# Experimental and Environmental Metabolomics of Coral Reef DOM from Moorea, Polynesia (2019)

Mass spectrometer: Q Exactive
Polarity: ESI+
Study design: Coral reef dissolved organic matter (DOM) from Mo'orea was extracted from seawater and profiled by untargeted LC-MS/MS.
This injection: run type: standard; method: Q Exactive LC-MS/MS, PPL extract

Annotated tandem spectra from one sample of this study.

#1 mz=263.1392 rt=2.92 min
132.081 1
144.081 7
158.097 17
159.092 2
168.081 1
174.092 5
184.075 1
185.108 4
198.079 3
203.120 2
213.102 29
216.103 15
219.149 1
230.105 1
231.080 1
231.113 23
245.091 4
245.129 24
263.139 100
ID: Composition C14H19N2O3+; not identified further.
Assigned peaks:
- m/z 132.081 C9H10N+
- m/z 144.081 C10H10N+
- m/z 158.097 C11H12N+
- m/z 159.092 C10H11N2+
- m/z 168.081 C12H10N+ (C2H9NO3 lost)
- m/z 174.092 C11H12NO+ (C3H7NO2 lost)
- m/z 184.075 C12H10NO+ (C2H9NO2 lost)
- m/z 185.108 C12H13N2+ (C2H6O3 lost)
- m/z 213.102 C13H13N2O+ (CH6O2 lost)
- m/z 216.103 C13H14NO2+ (CH5NO lost)
- m/z 219.149 C13H19N2O+ (CO2 lost)
- m/z 231.113 C13H15N2O2+ (CH4O lost)
- m/z 245.129 C14H17N2O2+ (H2O lost)
- m/z 263.139 C14H19N2O3+ precursor

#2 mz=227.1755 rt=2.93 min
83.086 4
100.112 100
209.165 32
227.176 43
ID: Composition C12H23N2O2+; not identified further.
Assigned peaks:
- m/z 83.086 C6H11+
- m/z 100.112 C6H14N+
- m/z 209.165 C12H21N2O+ (H2O lost)
- m/z 227.176 C12H23N2O2+ precursor

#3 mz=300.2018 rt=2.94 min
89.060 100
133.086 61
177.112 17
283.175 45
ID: [M+NH4]+ of C12H26O7: Hexaethylene glycol, OCCOCCOCCOCCOCCOCCO. Class: Organooxygen compounds.
Assigned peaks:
- m/z 89.060 C4H9O2+ from *CCOCCO
- m/z 133.086 C6H13O3+ from *CCOCCOCCO
- m/z 283.175 C12H27O7+ (NH3 lost)
Chance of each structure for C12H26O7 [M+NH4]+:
- 0.95 Hexaethylene glycol, OCCOCCOCCOCCOCCOCCO
- 0.05 not listed

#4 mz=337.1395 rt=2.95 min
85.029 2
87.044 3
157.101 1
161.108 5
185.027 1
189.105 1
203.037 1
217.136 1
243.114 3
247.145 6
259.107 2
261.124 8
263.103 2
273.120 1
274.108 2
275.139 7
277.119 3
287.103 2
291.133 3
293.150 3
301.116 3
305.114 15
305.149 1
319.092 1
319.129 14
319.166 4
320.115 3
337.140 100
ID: Composition C16H21N2O6+; not identified further.
Assigned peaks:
- m/z 85.029 C4H5O2+
- m/z 87.044 C4H7O2+
- m/z 157.101 C12H13+
- m/z 161.108 C10H13N2+
- m/z 243.114 C14H15N2O2+ (C2H6O4 lost)
- m/z 247.145 C14H19N2O2+ (C2H2O4 lost)
- m/z 259.107 C14H15N2O3+ (C2H6O3 lost)
- m/z 261.124 C14H17N2O3+ (C2H4O3 lost)
- m/z 263.103 C13H15N2O4+ (C3H6O2 lost)
- m/z 274.108 C15H16NO4+ (CH5NO2 lost)
- m/z 275.139 C15H19N2O3+ (CH2O3 lost)
- m/z 277.119 C14H17N2O4+ (C2H4O2 lost)
- m/z 287.103 C15H15N2O4+ (CH6O2 lost)
- m/z 293.150 C15H21N2O4+ (CO2 lost)
- m/z 305.114 C15H17N2O5+ (CH4O lost)
- m/z 319.129 C16H19N2O5+ (H2O lost)
- m/z 337.140 C16H21N2O6+ precursor

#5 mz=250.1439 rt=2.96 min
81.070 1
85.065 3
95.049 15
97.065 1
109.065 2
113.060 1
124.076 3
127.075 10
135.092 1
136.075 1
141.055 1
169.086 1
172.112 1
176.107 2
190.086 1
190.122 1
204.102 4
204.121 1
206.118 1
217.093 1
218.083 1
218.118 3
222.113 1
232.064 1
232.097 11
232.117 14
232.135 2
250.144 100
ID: Composition C14H20NO3+; not identified further.
Assigned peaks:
- m/z 81.070 C6H9+
- m/z 85.065 C5H9O+
- m/z 95.049 C6H7O+
- m/z 97.065 C6H9O+
- m/z 109.065 C7H9O+
- m/z 113.060 C6H9O2+
- m/z 124.076 C7H10NO+
- m/z 127.075 C7H11O2+
- m/z 136.075 C8H10NO+
- m/z 141.055 C7H9O3+
- m/z 169.086 C9H13O3+ (C5H7N lost)
- m/z 172.112 C12H14N+ (C2H6O3 lost)
- m/z 176.107 C11H14NO+ (C3H6O2 lost)
- m/z 190.086 C11H12NO2+ (C3H8O lost)
- m/z 204.102 C12H14NO2+ (C2H6O lost)
- m/z 206.118 C12H16NO2+ (C2H4O lost)
- m/z 218.118 C13H16NO2+ (CH4O lost)
- m/z 222.113 C12H16NO3+ (C2H4 lost)
- m/z 250.144 C14H20NO3+ precursor

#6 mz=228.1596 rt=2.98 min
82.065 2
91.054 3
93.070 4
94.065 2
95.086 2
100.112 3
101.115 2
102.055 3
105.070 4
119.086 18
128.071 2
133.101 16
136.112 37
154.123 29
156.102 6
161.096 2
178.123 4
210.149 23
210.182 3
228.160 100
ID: C12H22NO3+; most likely C12H21NO3 as [M+H]+. No structure assigned.
Assigned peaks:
- m/z 82.065 C5H8N+
- m/z 91.054 C7H7+
- m/z 93.070 C7H9+
- m/z 94.065 C6H8N+
- m/z 95.086 C7H11+
- m/z 100.112 C6H14N+
- m/z 102.055 C4H8NO2+
- m/z 105.070 C8H9+
- m/z 119.086 C9H11+
- m/z 128.071 C6H10NO2+
- m/z 133.101 C10H13+ (C2H9NO3 lost)
- m/z 136.112 C9H14N+ (C3H8O3 lost)
- m/z 154.123 C9H16NO+ (C3H6O2 lost)
- m/z 156.102 C8H14NO2+ (C4H8O lost)
- m/z 161.096 C11H13O+ (CH9NO2 lost)
- m/z 178.123 C11H16NO+ (CH6O2 lost)
- m/z 210.149 C12H20NO2+ (H2O lost)
- m/z 228.160 C12H22NO3+ precursor

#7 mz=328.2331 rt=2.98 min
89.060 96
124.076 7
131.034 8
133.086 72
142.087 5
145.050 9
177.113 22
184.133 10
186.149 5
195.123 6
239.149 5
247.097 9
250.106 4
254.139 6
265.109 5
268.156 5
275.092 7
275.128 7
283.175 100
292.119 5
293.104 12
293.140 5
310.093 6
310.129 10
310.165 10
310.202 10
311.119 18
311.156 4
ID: C14H34NO7+; most likely C14H30O7 as [M+NH4]+. No structure assigned.
Assigned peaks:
- m/z 89.060 C4H9O2+
- m/z 131.034 C5H7O4+
- m/z 133.086 C6H13O3+
- m/z 145.050 C6H9O4+
- m/z 177.113 C8H17O4+
- m/z 195.123 C8H19O5+
- m/z 239.149 C10H23O6+ (C4H11NO lost)
- m/z 283.175 C12H27O7+ (C2H7N lost)

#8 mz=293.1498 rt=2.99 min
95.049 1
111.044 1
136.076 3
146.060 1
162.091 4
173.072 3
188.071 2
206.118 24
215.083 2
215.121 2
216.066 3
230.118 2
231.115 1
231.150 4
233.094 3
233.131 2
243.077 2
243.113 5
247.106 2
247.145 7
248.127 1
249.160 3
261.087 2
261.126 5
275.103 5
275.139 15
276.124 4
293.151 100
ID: Composition C15H21N2O4+; not identified further.
Assigned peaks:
- m/z 95.049 C6H7O+
- m/z 111.044 C6H7O2+
- m/z 136.076 C8H10NO+
- m/z 146.060 C9H8NO+
- m/z 162.091 C10H12NO+
- m/z 173.072 C10H9N2O+
- m/z 188.071 C11H10NO2+
- m/z 206.118 C12H16NO2+ (C3H5NO2 lost)
- m/z 216.066 C12H10NO3+ (C3H11NO lost)
- m/z 230.118 C14H16NO2+ (CH5NO2 lost)
- m/z 231.150 C14H19N2O+ (CH2O3 lost)
- m/z 243.113 C14H15N2O2+ (CH6O2 lost)
- m/z 247.145 C14H19N2O2+ (CH2O2 lost)
- m/z 249.160 C14H21N2O2+ (CO2 lost)
- m/z 275.139 C15H19N2O3+ (H2O lost)
- m/z 276.124 C15H18NO4+ (NH3 lost)
- m/z 293.151 C15H21N2O4+ precursor
Chance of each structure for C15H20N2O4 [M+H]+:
- 0.06 Epiderstatin, CC1CC(C)C(O)=NC1=CC(=O)CC1CC(=O)N=C(O)C1
- 0.05 Bripiodionen, CC(C)C1OC(=C2C(=O)C(CC(N)=O)N=C2O)C=CC1C
- 0.89 not listed

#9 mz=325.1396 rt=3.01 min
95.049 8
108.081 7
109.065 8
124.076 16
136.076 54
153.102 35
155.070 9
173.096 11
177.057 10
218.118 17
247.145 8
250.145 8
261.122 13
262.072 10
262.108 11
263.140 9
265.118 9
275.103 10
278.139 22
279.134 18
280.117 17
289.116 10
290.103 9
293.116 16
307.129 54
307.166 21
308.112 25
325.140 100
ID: Composition C15H21N2O6+; not identified further.
Assigned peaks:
- m/z 95.049 C6H7O+
- m/z 108.081 C7H10N+
- m/z 109.065 C7H9O+
- m/z 124.076 C7H10NO+
- m/z 136.076 C8H10NO+
- m/z 153.102 C8H13N2O+
- m/z 155.070 C8H11O3+
- m/z 173.096 C12H13O+
- m/z 177.057 C13H7N+•
- m/z 218.118 C13H16NO2+
- m/z 250.145 C14H20NO3+ (CHNO3 lost)
- m/z 262.072 C13H12NO5+ (C2H9NO lost)
- m/z 262.108 C14H16NO4+ (CH5NO2 lost)
- m/z 263.140 C14H19N2O3+ (CH2O3 lost)
- m/z 265.118 C13H17N2O4+ (C2H4O2 lost)
- m/z 275.103 C14H15N2O4+ (CH6O2 lost)
- m/z 279.134 C14H19N2O4+ (CH2O2 lost)
- m/z 280.117 C14H18NO5+ (CH3NO lost)
- m/z 290.103 C15H16NO5+ (H2O + NH3 lost)
- m/z 307.129 C15H19N2O5+ (H2O lost)
- m/z 325.140 C15H21N2O6+ precursor

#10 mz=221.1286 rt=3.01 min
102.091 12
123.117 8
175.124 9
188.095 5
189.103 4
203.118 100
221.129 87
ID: C12H17N2O2+; most likely C12H16N2O2 as [M+H]+. No structure assigned.
Assigned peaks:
- m/z 102.091 C5H12NO+
- m/z 123.117 C9H15+ (C3H2N2O2 lost)
- m/z 175.124 C11H15N2+ (CH2O2 lost)
- m/z 189.103 C11H13N2O+ (CH4O lost)
- m/z 203.118 C12H15N2O+ (H2O lost)
- m/z 221.129 C12H17N2O2+ precursor

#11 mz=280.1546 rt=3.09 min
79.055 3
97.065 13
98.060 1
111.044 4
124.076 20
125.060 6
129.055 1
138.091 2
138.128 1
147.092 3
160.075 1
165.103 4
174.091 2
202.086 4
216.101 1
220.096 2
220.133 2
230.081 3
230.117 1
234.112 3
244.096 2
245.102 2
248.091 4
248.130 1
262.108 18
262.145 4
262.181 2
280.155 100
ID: Composition C15H22NO4+; not identified further.
Assigned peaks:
- m/z 79.055 C6H7+
- m/z 97.065 C6H9O+
- m/z 98.060 C5H8NO+
- m/z 111.044 C6H7O2+
- m/z 124.076 C7H10NO+
- m/z 125.060 C7H9O2+
- m/z 129.055 C6H9O3+
- m/z 138.091 C8H12NO+
- m/z 138.128 C9H16N+
- m/z 160.075 C10H10NO+
- m/z 174.091 C11H12NO+
- m/z 202.086 C12H12NO2+ (C3H10O2 lost)
- m/z 220.096 C12H14NO3+ (C3H8O lost)
- m/z 220.133 C13H18NO2+ (C2H4O2 lost)
- m/z 230.117 C14H16NO2+ (CH6O2 lost)
- m/z 234.112 C13H16NO3+ (C2H6O lost)
- m/z 262.145 C15H20NO3+ (H2O lost)
- m/z 280.155 C15H22NO4+ precursor

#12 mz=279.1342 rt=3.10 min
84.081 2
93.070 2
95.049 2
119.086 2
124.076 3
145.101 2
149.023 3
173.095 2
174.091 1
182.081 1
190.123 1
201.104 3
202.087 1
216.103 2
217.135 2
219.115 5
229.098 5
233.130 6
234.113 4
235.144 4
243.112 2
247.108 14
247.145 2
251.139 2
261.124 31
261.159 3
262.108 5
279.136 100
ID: Tentative composition C14H19N2O4+. Possibly formed in the source.
Assigned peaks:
- m/z 84.081 C5H10N+
- m/z 93.070 C7H9+
- m/z 95.049 C6H7O+
- m/z 119.086 C9H11+
- m/z 124.076 C7H10NO+
- m/z 145.101 C11H13+
- m/z 149.023 C8H5O3+
- m/z 173.095 C12H13O+
- m/z 174.091 C11H12NO+
- m/z 182.081 C9H12NO3+ (C5H7NO lost)
- m/z 190.123 C12H16NO+ (C2H3NO3 lost)
- m/z 202.087 C12H12NO2+ (C2H7NO2 lost)
- m/z 216.103 C13H14NO2+ (CH5NO2 lost)
- m/z 229.098 C13H13N2O2+ (CH6O2 lost)
- m/z 234.113 C13H16NO3+ (CH3NO lost)
- m/z 235.144 C13H19N2O2+ (CO2 lost)
- m/z 243.112 C14H15N2O2+ (2 H2O lost)
- m/z 247.108 C13H15N2O3+ (CH4O lost)
- m/z 251.139 C13H19N2O3+ (CO lost)
- m/z 261.124 C14H17N2O3+ (H2O lost)
- m/z 262.108 C14H16NO4+ (NH3 lost)
- m/z 279.136 C14H19N2O4+ precursor

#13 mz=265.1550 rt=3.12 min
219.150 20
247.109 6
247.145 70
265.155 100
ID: Composition C14H21N2O3+; not identified further.
Assigned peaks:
- m/z 219.150 C13H19N2O+ (CH2O2 lost)
- m/z 247.145 C14H19N2O2+ (H2O lost)
- m/z 265.155 C14H21N2O3+ precursor

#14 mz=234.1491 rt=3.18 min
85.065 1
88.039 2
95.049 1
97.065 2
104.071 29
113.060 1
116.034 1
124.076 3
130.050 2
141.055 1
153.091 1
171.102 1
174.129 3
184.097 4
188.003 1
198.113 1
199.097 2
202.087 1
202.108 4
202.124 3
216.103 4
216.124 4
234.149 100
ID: Composition C14H20NO2+; not identified further.
Assigned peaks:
- m/z 85.065 C5H9O+
- m/z 88.039 C3H6NO2+
- m/z 95.049 C6H7O+
- m/z 97.065 C6H9O+
- m/z 104.071 C4H10NO2+
- m/z 113.060 C6H9O2+
- m/z 124.076 C7H10NO+
- m/z 153.091 C9H13O2+ (C5H7N lost)
- m/z 174.129 C12H16N+ (C2H4O2 lost)
- m/z 234.149 C14H20NO2+ precursor

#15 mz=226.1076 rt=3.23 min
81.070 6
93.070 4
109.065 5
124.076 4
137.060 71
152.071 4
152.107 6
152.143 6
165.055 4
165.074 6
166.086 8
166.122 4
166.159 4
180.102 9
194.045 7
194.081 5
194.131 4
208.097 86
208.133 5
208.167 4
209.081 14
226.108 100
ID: C11H16NO4+; most likely C11H15NO4 as [M+H]+. No structure assigned.
Assigned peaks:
- m/z 81.070 C6H9+
- m/z 93.070 C7H9+
- m/z 109.065 C7H9O+
- m/z 124.076 C7H10NO+
- m/z 137.060 C8H9O2+ (C3H7NO2 lost)
- m/z 152.071 C8H10NO2+ (C3H6O2 lost)
- m/z 152.107 C9H14NO+ (C2H2O3 lost)
- m/z 165.055 C9H9O3+ (C2H7NO lost)
- m/z 166.086 C9H12NO2+ (C2H4O2 lost)
- m/z 180.102 C10H14NO2+ (CH2O2 lost)
- m/z 194.081 C10H12NO3+ (CH4O lost)
- m/z 208.097 C11H14NO3+ (H2O lost)
- m/z 209.081 C11H13O4+ (NH3 lost)
- m/z 226.108 C11H16NO4+ precursor

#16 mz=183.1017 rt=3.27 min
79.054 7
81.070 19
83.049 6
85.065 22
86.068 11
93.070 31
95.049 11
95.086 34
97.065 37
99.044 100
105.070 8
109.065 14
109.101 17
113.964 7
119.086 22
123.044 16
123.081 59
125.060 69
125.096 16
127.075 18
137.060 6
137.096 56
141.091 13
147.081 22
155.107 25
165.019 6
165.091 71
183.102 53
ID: Composition C10H15O3+; not identified further.
Assigned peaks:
- m/z 79.054 C6H7+
- m/z 81.070 C6H9+
- m/z 83.049 C5H7O+
- m/z 85.065 C5H9O+ (C5H6O2 lost)
- m/z 93.070 C7H9+ (C3H6O3 lost)
- m/z 95.049 C6H7O+ (C4H8O2 lost)
- m/z 95.086 C7H11+ (C3H4O3 lost)
- m/z 97.065 C6H9O+ (C4H6O2 lost)
- m/z 99.044 C5H7O2+ (C5H8O lost)
- m/z 105.070 C8H9+ (C2H6O3 lost)
- m/z 109.065 C7H9O+ (C3H6O2 lost)
- m/z 109.101 C8H13+ (C2H2O3 lost)
- m/z 119.086 C9H11+ (CH2O2 + H2O lost)
- m/z 123.044 C7H7O2+ (C3H8O lost)
- m/z 123.081 C8H11O+ (C2H4O2 lost)
- m/z 125.060 C7H9O2+ (C3H6O lost)
- m/z 125.096 C8H13O+ (C2H2O2 lost)
- m/z 127.075 C7H11O2+ (C3H4O lost)
- m/z 137.060 C8H9O2+ (C2H6O lost)
- m/z 137.096 C9H13O+ (CH2O2 lost)
- m/z 141.091 C8H13O2+ (C2H2O lost)
- m/z 147.081 C10H11O+ (2 H2O lost)
- m/z 155.107 C9H15O2+ (CO lost)
- m/z 165.091 C10H13O2+ (H2O lost)
- m/z 183.102 C10H15O3+ precursor

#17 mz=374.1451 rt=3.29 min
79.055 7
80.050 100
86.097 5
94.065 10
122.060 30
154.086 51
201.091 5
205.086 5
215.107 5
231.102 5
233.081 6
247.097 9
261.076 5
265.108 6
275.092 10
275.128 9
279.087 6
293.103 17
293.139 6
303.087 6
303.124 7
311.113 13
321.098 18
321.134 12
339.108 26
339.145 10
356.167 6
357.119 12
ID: Tentative composition C16H24NO9+.
Assigned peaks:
- m/z 79.055 C6H7+
- m/z 154.086 C8H12NO2+
- m/z 201.091 C13H13O2+
- m/z 205.086 C12H13O3+
- m/z 215.107 C14H15O2+
- m/z 231.102 C14H15O3+
- m/z 233.081 C13H13O4+
- m/z 247.097 C14H15O4+
- m/z 261.076 C14H13O5+
- m/z 265.108 C14H17O5+
- m/z 275.092 C15H15O5+ (CH9NO4 lost)
- m/z 279.087 C14H15O6+ (C2H9NO3 lost)
- m/z 293.103 C15H17O6+ (CH7NO3 lost)
- m/z 303.087 C16H15O6+ (H9NO3 lost)
- m/z 311.113 C15H19O7+ (CH5NO2 lost)
- m/z 321.098 C16H17O7+ (2 H2O + NH3 lost)
- m/z 339.108 C16H19O8+ (H2O + NH3 lost)
- m/z 357.119 C16H21O9+ (NH3 lost)

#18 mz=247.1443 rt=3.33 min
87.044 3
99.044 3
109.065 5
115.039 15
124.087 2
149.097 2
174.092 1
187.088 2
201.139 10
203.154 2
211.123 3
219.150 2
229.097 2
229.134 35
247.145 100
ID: Composition C14H19N2O2+; not identified further.
Assigned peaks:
- m/z 87.044 C4H7O2+
- m/z 99.044 C5H7O2+
- m/z 109.065 C7H9O+
- m/z 149.097 C10H13O+ (C4H6N2O lost)
- m/z 174.092 C11H12NO+ (C3H7NO lost)
- m/z 187.088 C11H11N2O+ (C3H8O lost)
- m/z 201.139 C13H17N2+ (CH2O2 lost)
- m/z 203.154 C13H19N2+ (CO2 lost)
- m/z 211.123 C14H15N2+ (2 H2O lost)
- m/z 219.150 C13H19N2O+ (CO lost)
- m/z 229.134 C14H17N2O+ (H2O lost)
- m/z 247.145 C14H19N2O2+ precursor

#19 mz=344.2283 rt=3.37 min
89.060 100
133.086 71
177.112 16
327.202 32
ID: [M+NH4]+ of C14H30O8: heptaethylene glycol, OCCOCCOCCOCCOCCOCCOCCO. Class: Organooxygen compounds.
Assigned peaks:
- m/z 89.060 C4H9O2+ from *CCOCCO
- m/z 133.086 C6H13O3+ from *CCOCCOCCO
- m/z 177.112 C8H17O4+ from *CCOCCOCCOCCO
- m/z 327.202 C14H31O8+ (NH3 lost)
Chance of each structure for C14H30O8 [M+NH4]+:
- 0.96 heptaethylene glycol, OCCOCCOCCOCCOCCOCCOCCO
- 0.04 not listed

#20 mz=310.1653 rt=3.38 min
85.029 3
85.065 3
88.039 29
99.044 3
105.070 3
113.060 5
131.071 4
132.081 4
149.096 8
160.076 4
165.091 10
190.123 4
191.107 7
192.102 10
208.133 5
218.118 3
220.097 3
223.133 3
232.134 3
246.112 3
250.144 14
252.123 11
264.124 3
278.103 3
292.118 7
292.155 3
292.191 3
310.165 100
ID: Composition C16H24NO5+; not identified further.
Assigned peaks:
- m/z 85.029 C4H5O2+
- m/z 85.065 C5H9O+
- m/z 88.039 C3H6NO2+
- m/z 99.044 C5H7O2+
- m/z 105.070 C8H9+
- m/z 113.060 C6H9O2+
- m/z 131.071 C6H11O3+
- m/z 132.081 C9H10N+
- m/z 149.096 C10H13O+
- m/z 160.076 C10H10NO+
- m/z 165.091 C10H13O2+
- m/z 190.123 C12H16NO+
- m/z 191.107 C12H15O2+
- m/z 192.102 C11H14NO2+
- m/z 208.133 C12H18NO2+
- m/z 218.118 C13H16NO2+ (C3H8O3 lost)
- m/z 220.097 C12H14NO3+ (C4H10O2 lost)
- m/z 223.133 C13H19O3+ (C3H5NO2 lost)
- m/z 232.134 C14H18NO2+ (C2H6O3 lost)
- m/z 246.112 C14H16NO3+ (C2H8O2 lost)
- m/z 250.144 C14H20NO3+ (C2H4O2 lost)
- m/z 252.123 C13H18NO4+ (C3H6O lost)
- m/z 264.124 C14H18NO4+ (C2H6O lost)
- m/z 292.155 C16H22NO4+ (H2O lost)
- m/z 310.165 C16H24NO5+ precursor
